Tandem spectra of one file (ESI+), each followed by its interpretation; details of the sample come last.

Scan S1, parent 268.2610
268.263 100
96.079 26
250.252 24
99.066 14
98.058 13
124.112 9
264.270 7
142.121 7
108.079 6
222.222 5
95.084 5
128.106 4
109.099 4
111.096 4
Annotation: Best ion formula, uncertain: C17H34NO+. Estimated probability 0.59. RT = 9.2 min.
Assigned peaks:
m/z 95.084 C7H11+
m/z 96.079 C6H10N+
m/z 98.058 C5H8NO+
m/z 108.079 C7H10N+
m/z 109.099 C8H13+
m/z 124.112 C8H14N+
m/z 128.106 C7H14NO+
m/z 142.121 C8H16NO+
m/z 222.222 C15H28N+
m/z 250.252 C17H32N+
m/z 268.263 C17H34NO+ precursor

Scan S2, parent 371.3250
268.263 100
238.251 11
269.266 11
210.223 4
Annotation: Ion formula C21H43N2O3+; adduct and structure open. Estimated probability 1.00. RT = 9.2 min.
Assigned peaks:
m/z 238.251 C16H32N+
m/z 268.263 C17H34NO+

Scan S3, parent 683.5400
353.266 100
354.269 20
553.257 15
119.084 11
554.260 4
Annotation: Ion formula C38H76NaO8+; adduct and structure open. Estimated probability 0.99. RT = 12.4 min

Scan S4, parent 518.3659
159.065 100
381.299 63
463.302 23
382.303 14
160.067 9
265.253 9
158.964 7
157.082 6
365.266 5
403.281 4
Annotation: Ion formula C27H52NO8+; adduct and structure open. Estimated probability 1.00. RT = 13.5 min.
Assigned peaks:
m/z 159.065 C7H11O4+
m/z 265.253 C18H33O+
m/z 403.281 C25H39O4+

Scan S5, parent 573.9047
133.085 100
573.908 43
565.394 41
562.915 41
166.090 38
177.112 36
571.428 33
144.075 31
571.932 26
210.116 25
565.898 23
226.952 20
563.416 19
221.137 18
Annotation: Not annotated. RT = 14.4 min

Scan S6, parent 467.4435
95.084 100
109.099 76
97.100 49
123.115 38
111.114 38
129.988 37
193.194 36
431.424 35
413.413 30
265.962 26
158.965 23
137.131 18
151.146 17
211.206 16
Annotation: Ion C30H59O3+, likely [M+H]+ of C30H58O3; structure open. Estimated probability 0.88. RT = 14.5 min.
Assigned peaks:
m/z 95.084 C7H11+
m/z 97.100 C7H13+
m/z 109.099 C8H13+
m/z 111.114 C8H15+
m/z 123.115 C9H15+
m/z 137.131 C10H17+
m/z 151.146 C11H19+
m/z 193.194 C14H25+
m/z 211.206 C14H27O+
m/z 413.413 C30H53+
m/z 431.424 C30H55O+

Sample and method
Source: Xenorhabdus
Acquired on: impact
Preparation in this study: Bacterial culture extracts analysed by UPLC-HRMS on a Bruker impact QTOF instrument.
Dataset: Xenorhabdus Photorhabdus GoetheUni
Keywords: Xenorhabdus, Photorhabus
Repository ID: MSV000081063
